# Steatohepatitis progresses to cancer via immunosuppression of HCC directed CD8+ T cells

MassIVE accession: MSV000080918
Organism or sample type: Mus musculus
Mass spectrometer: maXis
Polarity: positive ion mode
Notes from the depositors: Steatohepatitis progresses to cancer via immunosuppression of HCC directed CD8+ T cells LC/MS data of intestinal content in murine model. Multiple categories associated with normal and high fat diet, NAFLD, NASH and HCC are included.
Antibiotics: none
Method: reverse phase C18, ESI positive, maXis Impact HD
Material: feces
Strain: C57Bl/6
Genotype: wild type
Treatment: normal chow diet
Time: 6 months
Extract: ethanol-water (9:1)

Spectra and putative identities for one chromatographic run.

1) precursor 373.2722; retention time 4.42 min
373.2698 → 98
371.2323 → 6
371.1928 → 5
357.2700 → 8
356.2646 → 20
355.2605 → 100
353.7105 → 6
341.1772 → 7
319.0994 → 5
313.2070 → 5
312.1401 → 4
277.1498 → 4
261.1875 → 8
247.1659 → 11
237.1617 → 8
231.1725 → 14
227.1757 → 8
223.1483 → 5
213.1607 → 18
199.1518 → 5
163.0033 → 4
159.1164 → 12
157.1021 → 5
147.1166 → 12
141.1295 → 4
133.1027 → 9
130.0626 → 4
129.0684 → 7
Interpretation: Ion formula C24H37O3+; adduct and structure open.
Assigned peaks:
- 129.0684 C10H9+
- 147.1166 C11H15+
- 159.1164 C12H15+
- 213.1607 C16H21+
- 231.1725 C16H23O+
- 247.1659 C16H23O2+
- 355.2605 C24H35O2+ (loss of H2O)
- 373.2698 C24H37O3+ precursor

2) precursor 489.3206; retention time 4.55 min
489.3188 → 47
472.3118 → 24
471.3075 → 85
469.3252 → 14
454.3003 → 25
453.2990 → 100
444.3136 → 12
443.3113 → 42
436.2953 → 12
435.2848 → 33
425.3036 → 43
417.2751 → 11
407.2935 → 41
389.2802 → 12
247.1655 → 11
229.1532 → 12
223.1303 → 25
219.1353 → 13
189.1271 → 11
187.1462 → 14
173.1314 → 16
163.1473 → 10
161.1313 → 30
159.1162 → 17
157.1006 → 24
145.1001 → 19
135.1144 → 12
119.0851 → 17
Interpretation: Ion formula C29H45O6+; adduct and structure open.
Assigned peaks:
- 119.0851 C9H11+
- 145.1001 C11H13+
- 157.1006 C12H13+
- 159.1162 C12H15+
- 161.1313 C12H17+
- 163.1473 C12H19+
- 173.1314 C13H17+
- 187.1462 C14H19+
- 219.1353 C14H19O2+
- 223.1303 C13H19O3+
- 247.1655 C16H23O2+
- 389.2802 C28H37O+
- 407.2935 C28H39O2+ (loss of CH6O4)
- 417.2751 C29H37O2+ (loss of H8O4)
- 425.3036 C28H41O3+ (loss of CH2O2 + H2O)
- 435.2848 C29H39O3+ (loss of 3 H2O)
- 436.2953 C29H40O3+•
- 443.3113 C28H43O4+ (loss of CH2O2)
- 453.2990 C29H41O4+ (loss of 2 H2O)
- 471.3075 C29H43O5+ (loss of H2O)
- 489.3188 C29H45O6+ precursor

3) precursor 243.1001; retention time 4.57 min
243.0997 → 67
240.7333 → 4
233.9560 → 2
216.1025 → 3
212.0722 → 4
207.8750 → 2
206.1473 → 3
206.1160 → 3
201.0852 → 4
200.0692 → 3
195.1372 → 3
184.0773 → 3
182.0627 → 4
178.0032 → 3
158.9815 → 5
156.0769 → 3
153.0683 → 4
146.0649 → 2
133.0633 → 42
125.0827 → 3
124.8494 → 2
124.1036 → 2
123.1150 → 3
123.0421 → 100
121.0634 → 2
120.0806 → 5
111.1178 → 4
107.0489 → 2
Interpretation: Likely formula C15H14O3 ([M+H]+, ion C15H15O3+).
Assigned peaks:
- 123.0421 C7H7O2+
- 133.0633 C9H9O+
- 243.0997 C15H15O3+ precursor
Possible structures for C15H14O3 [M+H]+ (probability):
- Equol, Oc1ccc(C2COc3cc(O)ccc3C2)cc1, p=0.35
- 3-(3-hydroxyphenyl)-3,4-dihydro-2H-1-benzopyran-7-ol, Oc1cccc(C2COc3cc(O)ccc3C2)c1, p=0.07
- other, p=0.58

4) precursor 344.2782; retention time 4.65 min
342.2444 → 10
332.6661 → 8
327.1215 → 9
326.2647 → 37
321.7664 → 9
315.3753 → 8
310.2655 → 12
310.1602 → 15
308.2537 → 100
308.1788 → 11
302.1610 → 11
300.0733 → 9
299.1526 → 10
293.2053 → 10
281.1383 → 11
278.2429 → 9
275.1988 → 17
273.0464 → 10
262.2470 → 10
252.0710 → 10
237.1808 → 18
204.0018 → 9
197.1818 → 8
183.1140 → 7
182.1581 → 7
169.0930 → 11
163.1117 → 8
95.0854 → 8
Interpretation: Ion formula C19H38NO4+; adduct and structure open.
Assigned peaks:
- 95.0854 C7H11+
- 183.1140 C14H15+
- 308.2537 C19H34NO2+ (loss of 2 H2O)
- 326.2647 C19H36NO3+ (loss of H2O)

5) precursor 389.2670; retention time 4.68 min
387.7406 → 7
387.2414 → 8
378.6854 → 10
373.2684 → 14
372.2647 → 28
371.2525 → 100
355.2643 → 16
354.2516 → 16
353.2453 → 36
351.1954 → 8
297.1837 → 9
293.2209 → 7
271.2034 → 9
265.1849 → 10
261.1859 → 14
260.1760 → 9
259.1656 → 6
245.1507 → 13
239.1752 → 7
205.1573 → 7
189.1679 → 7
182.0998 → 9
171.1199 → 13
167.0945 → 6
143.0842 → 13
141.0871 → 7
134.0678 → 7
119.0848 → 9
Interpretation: Ion formula C24H37O4+; adduct and structure open.
Assigned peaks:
- 119.0848 C9H11+
- 143.0842 C11H11+
- 205.1573 C14H21O+
- 245.1507 C16H21O2+
- 259.1656 C17H23O2+
- 271.2034 C19H27O+
- 353.2453 C24H33O2+ (loss of 2 H2O)
- 371.2525 C24H35O3+ (loss of H2O)
- 372.2647 C24H36O3+•
Possible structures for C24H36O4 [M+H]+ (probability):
- 3,12-Diketocholanic acid, CC(CCC(=O)O)C1CCC2C3CCC4CC(=O)CCC4(C)C3CC(=O)C12C, p=0.25
- 3alpha-Hydroxy-15-oxo-5beta-chol-8-en-24-oic Acid, CC(CCC(=O)O)C1CC(=O)C2C3=C(CCC21C)C1(C)CCC(O)CC1CC3, p=0.07
- 3,11-Dioxo-5beta-cholan-24-oic Acid, CC(CCC(=O)O)C1CCC2C3CCC4CC(=O)CCC4(C)C3C(=O)CC12C, p=0.04
- other, p=0.64

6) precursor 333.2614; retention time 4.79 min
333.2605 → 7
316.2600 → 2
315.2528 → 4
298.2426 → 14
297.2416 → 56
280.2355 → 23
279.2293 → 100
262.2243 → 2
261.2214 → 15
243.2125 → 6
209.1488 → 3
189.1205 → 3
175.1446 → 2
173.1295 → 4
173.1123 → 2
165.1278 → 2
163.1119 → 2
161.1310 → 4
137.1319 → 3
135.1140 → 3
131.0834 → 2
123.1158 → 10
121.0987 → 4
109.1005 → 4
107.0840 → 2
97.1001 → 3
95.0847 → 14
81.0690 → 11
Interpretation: Likely formula C18H36O5 ([M+H]+, ion C18H37O5+). Likely class: Fatty Acyls.
Assigned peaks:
- 81.0690 C6H9+
- 95.0847 C7H11+
- 123.1158 C9H15+
- 161.1310 C12H17+
- 279.2293 C18H31O2+ (loss of 3 H2O)
- 297.2416 C18H33O3+ (loss of 2 H2O)
- 333.2605 C18H37O5+ precursor

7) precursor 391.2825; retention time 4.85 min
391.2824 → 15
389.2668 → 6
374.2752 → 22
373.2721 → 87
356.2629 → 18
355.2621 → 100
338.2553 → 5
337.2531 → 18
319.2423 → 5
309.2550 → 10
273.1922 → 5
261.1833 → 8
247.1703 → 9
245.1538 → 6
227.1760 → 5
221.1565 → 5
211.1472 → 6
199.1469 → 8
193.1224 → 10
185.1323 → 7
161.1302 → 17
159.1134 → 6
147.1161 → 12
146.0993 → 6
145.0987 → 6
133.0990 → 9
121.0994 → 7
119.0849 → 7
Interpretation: Ion formula C24H39O4+; adduct and structure open.
Assigned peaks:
- 119.0849 C9H11+
- 121.0994 C9H13+
- 133.0990 C10H13+
- 147.1161 C11H15+
- 161.1302 C12H17+
- 199.1469 C15H19+
- 211.1472 C16H19+
- 227.1760 C17H23+
- 261.1833 C17H25O2+
- 309.2550 C23H33+ (loss of CH6O4)
- 355.2621 C24H35O2+ (loss of 2 H2O)
- 373.2721 C24H37O3+ (loss of H2O)
- 391.2824 C24H39O4+ precursor

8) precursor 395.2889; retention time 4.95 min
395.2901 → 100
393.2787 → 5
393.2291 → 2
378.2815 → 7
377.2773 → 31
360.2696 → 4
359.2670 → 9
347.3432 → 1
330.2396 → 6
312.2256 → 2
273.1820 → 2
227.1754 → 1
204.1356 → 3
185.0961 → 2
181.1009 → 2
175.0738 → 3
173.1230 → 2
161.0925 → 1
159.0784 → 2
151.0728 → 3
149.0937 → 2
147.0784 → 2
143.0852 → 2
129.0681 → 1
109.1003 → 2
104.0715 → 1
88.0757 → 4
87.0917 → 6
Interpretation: Ion formula probably C22H39N2O4+.
Assigned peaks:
- 87.0917 C4H11N2+
- 88.0757 C4H10NO+
- 109.1003 C8H13+
- 129.0681 C10H9+
- 143.0852 C11H11+
- 147.0784 C10H11O+
- 149.0937 C10H13O+
- 159.0784 C11H11O+
- 175.0738 C11H11O2+
- 204.1356 C13H18NO+
- 330.2396 C21H32NO2+ (loss of CH7NO2)
- 359.2670 C22H35N2O2+ (loss of 2 H2O)
- 377.2773 C22H37N2O3+ (loss of H2O)
- 395.2901 C22H39N2O4+ precursor

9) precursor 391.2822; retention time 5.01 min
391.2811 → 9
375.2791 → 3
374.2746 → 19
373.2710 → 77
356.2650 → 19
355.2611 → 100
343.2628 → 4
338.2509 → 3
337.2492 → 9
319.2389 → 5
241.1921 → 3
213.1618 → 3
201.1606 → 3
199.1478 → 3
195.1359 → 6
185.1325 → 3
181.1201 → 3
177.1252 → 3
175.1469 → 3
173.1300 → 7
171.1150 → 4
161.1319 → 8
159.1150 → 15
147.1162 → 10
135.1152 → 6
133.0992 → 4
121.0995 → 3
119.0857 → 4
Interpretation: Ion formula C24H39O4+; adduct and structure open. Likely class: Steroids and steroid derivatives.
Assigned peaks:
- 133.0992 C10H13+
- 135.1152 C10H15+
- 147.1162 C11H15+
- 159.1150 C12H15+
- 161.1319 C12H17+
- 173.1300 C13H17+
- 195.1359 C12H19O2+
- 319.2389 C24H31+ (loss of H8O4)
- 337.2492 C24H33O+ (loss of 3 H2O)
- 355.2611 C24H35O2+ (loss of 2 H2O)
- 373.2710 C24H37O3+ (loss of H2O)
- 391.2811 C24H39O4+ precursor

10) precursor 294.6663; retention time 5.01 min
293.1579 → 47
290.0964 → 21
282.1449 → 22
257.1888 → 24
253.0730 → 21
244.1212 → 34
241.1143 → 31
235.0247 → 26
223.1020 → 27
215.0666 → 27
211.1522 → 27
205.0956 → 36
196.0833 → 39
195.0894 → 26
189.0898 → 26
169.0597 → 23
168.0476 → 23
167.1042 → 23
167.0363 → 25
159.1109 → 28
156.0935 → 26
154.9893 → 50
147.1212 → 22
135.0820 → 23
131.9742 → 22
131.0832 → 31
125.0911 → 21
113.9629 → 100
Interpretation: No confident match or formula.

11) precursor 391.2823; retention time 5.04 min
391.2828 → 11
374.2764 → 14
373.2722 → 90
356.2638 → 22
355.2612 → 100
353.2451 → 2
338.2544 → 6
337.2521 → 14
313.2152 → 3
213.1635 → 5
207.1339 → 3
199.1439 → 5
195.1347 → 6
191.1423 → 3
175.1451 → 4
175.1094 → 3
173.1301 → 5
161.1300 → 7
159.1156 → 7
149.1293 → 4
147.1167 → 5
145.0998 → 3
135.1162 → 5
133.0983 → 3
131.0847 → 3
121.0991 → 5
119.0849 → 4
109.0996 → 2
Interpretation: Tentative: cholic acid (C24H40O5, [M+H-H2O]+), OC1CC2CC(O)CCC2(C)C2CC(O)C3(C)C(C(C)CCC(=O)O)CCC3C12, or a close isomer.
Assigned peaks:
- 109.0996 C8H13+
- 119.0849 C9H11+
- 121.0991 C9H13+
- 131.0847 C10H11+
- 135.1162 C10H15+
- 145.0998 C11H13+
- 147.1167 C11H15+
- 159.1156 C12H15+
- 161.1300 C12H17+
- 173.1301 C13H17+
- 313.2152 C21H29O2+ (loss of C3H10O2)
- 355.2612 C24H35O2+ (loss of 2 H2O)
- 373.2722 C24H37O3+ (loss of H2O)
- 391.2828 C24H39O4+ precursor

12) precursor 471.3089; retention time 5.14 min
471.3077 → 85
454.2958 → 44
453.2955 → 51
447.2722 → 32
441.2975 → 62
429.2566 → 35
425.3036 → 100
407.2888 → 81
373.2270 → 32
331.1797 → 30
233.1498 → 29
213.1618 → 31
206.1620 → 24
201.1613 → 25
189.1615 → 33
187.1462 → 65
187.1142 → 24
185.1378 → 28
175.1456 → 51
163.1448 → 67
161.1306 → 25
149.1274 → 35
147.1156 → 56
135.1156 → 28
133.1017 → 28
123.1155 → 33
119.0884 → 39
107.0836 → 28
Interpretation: Ion formula C29H43O5+; adduct and structure open.
Assigned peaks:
- 107.0836 C8H11+
- 123.1155 C9H15+
- 135.1156 C10H15+
- 147.1156 C11H15+
- 161.1306 C12H17+
- 175.1456 C13H19+
- 187.1462 C14H19+
- 189.1615 C14H21+
- 201.1613 C15H21+
- 213.1618 C16H21+
- 407.2888 C28H39O2+ (loss of CH2O2 + H2O)
- 425.3036 C28H41O3+ (loss of CH2O2)
- 441.2975 C28H41O4+ (loss of CH2O)
- 453.2955 C29H41O4+ (loss of H2O)
- 471.3077 C29H43O5+ precursor

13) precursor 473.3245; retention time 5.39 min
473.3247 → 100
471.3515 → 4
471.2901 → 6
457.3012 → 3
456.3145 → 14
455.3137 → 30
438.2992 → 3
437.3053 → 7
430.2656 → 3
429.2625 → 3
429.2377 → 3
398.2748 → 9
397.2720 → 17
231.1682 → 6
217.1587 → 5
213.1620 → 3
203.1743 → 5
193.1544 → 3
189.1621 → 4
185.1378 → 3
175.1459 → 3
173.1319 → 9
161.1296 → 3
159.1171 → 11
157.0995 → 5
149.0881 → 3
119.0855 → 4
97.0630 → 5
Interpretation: Ion formula C29H45O5+; adduct and structure open.
Assigned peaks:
- 97.0630 C6H9O+
- 119.0855 C9H11+
- 157.0995 C12H13+
- 173.1319 C13H17+
- 175.1459 C13H19+
- 189.1621 C14H21+
- 213.1620 C16H21+
- 397.2720 C26H37O3+ (loss of C3H8O2)
- 429.2625 C26H37O5+ (loss of C3H8)
- 430.2656 C26H38O5+•
- 455.3137 C29H43O4+ (loss of H2O)
- 473.3247 C29H45O5+ precursor

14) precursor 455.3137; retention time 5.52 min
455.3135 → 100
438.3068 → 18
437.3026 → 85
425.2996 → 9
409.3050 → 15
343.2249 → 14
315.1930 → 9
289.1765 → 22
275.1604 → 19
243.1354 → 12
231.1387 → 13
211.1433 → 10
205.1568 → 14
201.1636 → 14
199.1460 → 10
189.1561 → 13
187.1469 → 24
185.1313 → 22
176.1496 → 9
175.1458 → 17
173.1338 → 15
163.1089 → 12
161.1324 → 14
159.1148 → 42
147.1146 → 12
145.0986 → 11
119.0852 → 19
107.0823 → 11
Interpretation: Ion formula C29H43O4+; adduct and structure open.
Assigned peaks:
- 119.0852 C9H11+
- 147.1146 C11H15+
- 159.1148 C12H15+
- 175.1458 C13H19+
- 185.1313 C14H17+
- 187.1469 C14H19+
- 199.1460 C15H19+
- 205.1568 C14H21O+
- 243.1354 C16H19O2+
- 275.1604 C17H23O3+
- 289.1765 C18H25O3+
- 315.1930 C20H27O3+
- 343.2249 C22H31O3+
- 409.3050 C28H41O2+ (loss of CH2O2)
- 425.2996 C28H41O3+ (loss of CH2O)
- 437.3026 C29H41O3+ (loss of H2O)
- 455.3135 C29H43O4+ precursor

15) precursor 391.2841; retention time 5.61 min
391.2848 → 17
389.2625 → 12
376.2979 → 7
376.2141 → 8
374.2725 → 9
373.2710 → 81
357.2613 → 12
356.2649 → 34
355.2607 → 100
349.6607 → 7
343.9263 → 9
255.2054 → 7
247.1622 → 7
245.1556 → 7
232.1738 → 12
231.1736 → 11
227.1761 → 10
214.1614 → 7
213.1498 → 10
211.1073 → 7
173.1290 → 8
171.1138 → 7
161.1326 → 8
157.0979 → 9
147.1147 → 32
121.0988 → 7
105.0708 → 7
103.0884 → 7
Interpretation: Ion formula C24H39O4+; adduct and structure open.
Assigned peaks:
- 147.1147 C11H15+
- 227.1761 C17H23+
- 231.1736 C16H23O+
- 355.2607 C24H35O2+ (loss of 2 H2O)
- 373.2710 C24H37O3+ (loss of H2O)
- 391.2848 C24H39O4+ precursor

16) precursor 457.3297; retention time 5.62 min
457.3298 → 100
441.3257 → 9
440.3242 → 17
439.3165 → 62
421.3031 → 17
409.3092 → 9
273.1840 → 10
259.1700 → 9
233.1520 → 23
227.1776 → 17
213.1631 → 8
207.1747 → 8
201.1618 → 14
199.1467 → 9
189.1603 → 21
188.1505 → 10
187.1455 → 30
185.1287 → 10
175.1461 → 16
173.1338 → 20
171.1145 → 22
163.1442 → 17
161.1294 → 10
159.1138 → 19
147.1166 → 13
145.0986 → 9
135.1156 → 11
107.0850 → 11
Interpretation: Ion formula C29H45O4+; adduct and structure open.
Assigned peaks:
- 107.0850 C8H11+
- 135.1156 C10H15+
- 147.1166 C11H15+
- 171.1145 C13H15+
- 175.1461 C13H19+
- 187.1455 C14H19+
- 199.1467 C15H19+
- 201.1618 C15H21+
- 213.1631 C16H21+
- 227.1776 C17H23+
- 233.1520 C15H21O2+
- 273.1840 C18H25O2+
- 409.3092 C28H41O2+ (loss of CH4O2)
- 439.3165 C29H43O3+ (loss of H2O)
- 440.3242 C29H44O3+•
- 457.3298 C29H45O4+ precursor

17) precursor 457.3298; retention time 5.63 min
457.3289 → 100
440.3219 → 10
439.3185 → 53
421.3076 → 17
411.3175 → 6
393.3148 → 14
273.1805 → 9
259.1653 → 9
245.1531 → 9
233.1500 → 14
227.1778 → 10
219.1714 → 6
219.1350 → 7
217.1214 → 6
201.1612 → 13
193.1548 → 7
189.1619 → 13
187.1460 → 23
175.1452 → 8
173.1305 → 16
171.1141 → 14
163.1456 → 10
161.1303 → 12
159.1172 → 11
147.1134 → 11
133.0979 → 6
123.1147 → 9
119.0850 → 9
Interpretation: Ion formula C29H45O4+; adduct and structure open.
Assigned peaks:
- 119.0850 C9H11+
- 123.1147 C9H15+
- 161.1303 C12H17+
- 163.1456 C12H19+
- 171.1141 C13H15+
- 173.1305 C13H17+
- 187.1460 C14H19+
- 189.1619 C14H21+
- 201.1612 C15H21+
- 217.1214 C14H17O2+
- 219.1350 C14H19O2+
- 219.1714 C15H23O+
- 227.1778 C17H23+
- 233.1500 C15H21O2+
- 245.1531 C16H21O2+
- 259.1653 C17H23O2+
- 273.1805 C18H25O2+
- 421.3076 C29H41O2+ (loss of 2 H2O)
- 439.3185 C29H43O3+ (loss of H2O)
- 457.3289 C29H45O4+ precursor

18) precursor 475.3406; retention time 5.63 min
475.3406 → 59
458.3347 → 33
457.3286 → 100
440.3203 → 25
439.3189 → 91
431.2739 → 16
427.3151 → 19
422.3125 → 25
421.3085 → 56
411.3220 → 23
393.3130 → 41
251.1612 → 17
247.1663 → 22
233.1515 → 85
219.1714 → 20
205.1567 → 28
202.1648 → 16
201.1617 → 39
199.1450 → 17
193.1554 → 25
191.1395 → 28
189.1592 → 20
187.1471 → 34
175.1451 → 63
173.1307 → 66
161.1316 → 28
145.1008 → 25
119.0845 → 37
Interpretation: Likely formula C29H46O5 ([M+H]+, ion C29H47O5+).
Assigned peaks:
- 119.0845 C9H11+
- 145.1008 C11H13+
- 161.1316 C12H17+
- 173.1307 C13H17+
- 187.1471 C14H19+
- 199.1450 C15H19+
- 201.1617 C15H21+
- 205.1567 C14H21O+
- 219.1714 C15H23O+
- 233.1515 C15H21O2+
- 247.1663 C16H23O2+
- 251.1612 C15H23O3+
- 393.3130 C28H41O+ (loss of CH6O4)
- 411.3220 C28H43O2+ (loss of CH2O2 + H2O)
- 421.3085 C29H41O2+ (loss of 3 H2O)
- 427.3151 C28H43O3+ (loss of CH4O2)
- 431.2739 C26H39O5+ (loss of C3H8)
- 439.3189 C29H43O3+ (loss of 2 H2O)
- 457.3286 C29H45O4+ (loss of H2O)
- 475.3406 C29H47O5+ precursor

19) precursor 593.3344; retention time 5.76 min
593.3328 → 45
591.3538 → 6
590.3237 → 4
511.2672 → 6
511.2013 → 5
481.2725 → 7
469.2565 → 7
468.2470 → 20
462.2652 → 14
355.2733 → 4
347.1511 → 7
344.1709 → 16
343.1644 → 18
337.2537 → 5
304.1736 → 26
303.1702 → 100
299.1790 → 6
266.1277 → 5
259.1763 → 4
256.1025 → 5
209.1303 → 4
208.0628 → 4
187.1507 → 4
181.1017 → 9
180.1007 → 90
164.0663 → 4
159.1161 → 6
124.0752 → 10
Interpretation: Likely formula C33H44N4O6 ([M+H]+, ion C33H45N4O6+).
Assigned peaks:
- 124.0752 C7H10NO+
- 159.1161 C12H15+
- 180.1007 C10H14NO2+
- 209.1303 C16H17+
- 344.1709 C22H22N3O+
- 511.2672 C31H35N4O3+ (loss of C2H10O3)
- 593.3328 C33H45N4O6+ precursor
Possible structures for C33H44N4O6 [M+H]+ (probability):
- Urobilinogen, CCC1=C(C)C(Cc2[nH]c(Cc3[nH]c(CC4NC(=O)C(C)=C4CC)c(C)c3CCC(=O)O)c(CCC(=O)O)c2C)NC1=O, p=0.47
- CCC1=C(C)C(Cc2[nH]c(Cc3[nH]c(CC4NC(=O)C(CC)=C4C)c(C)c3CCC(=O)O)c(CCC(=O)O)c2C)NC1=O, p=0.14
- other, p=0.39

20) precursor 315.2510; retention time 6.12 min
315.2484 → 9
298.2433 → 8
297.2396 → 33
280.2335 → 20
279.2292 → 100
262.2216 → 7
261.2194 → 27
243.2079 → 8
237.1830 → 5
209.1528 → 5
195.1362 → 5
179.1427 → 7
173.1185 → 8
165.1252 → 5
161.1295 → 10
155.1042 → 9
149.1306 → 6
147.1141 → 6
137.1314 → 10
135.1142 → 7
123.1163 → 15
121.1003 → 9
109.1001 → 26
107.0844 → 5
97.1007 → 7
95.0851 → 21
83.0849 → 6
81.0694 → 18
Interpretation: Ion formula C18H35O4+; adduct and structure open.
Assigned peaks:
- 81.0694 C6H9+
- 83.0849 C6H11+
- 95.0851 C7H11+
- 97.1007 C7H13+
- 107.0844 C8H11+
- 109.1001 C8H13+
- 121.1003 C9H13+
- 123.1163 C9H15+
- 137.1314 C10H17+
- 149.1306 C11H17+
- 155.1042 C9H15O2+
- 165.1252 C11H17O+
- 237.1830 C15H25O2+ (loss of C3H10O2)
- 243.2079 C18H27+ (loss of H8O4)
- 261.2194 C18H29O+ (loss of 3 H2O)
- 279.2292 C18H31O2+ (loss of 2 H2O)
- 297.2396 C18H33O3+ (loss of H2O)
- 315.2484 C18H35O4+ precursor
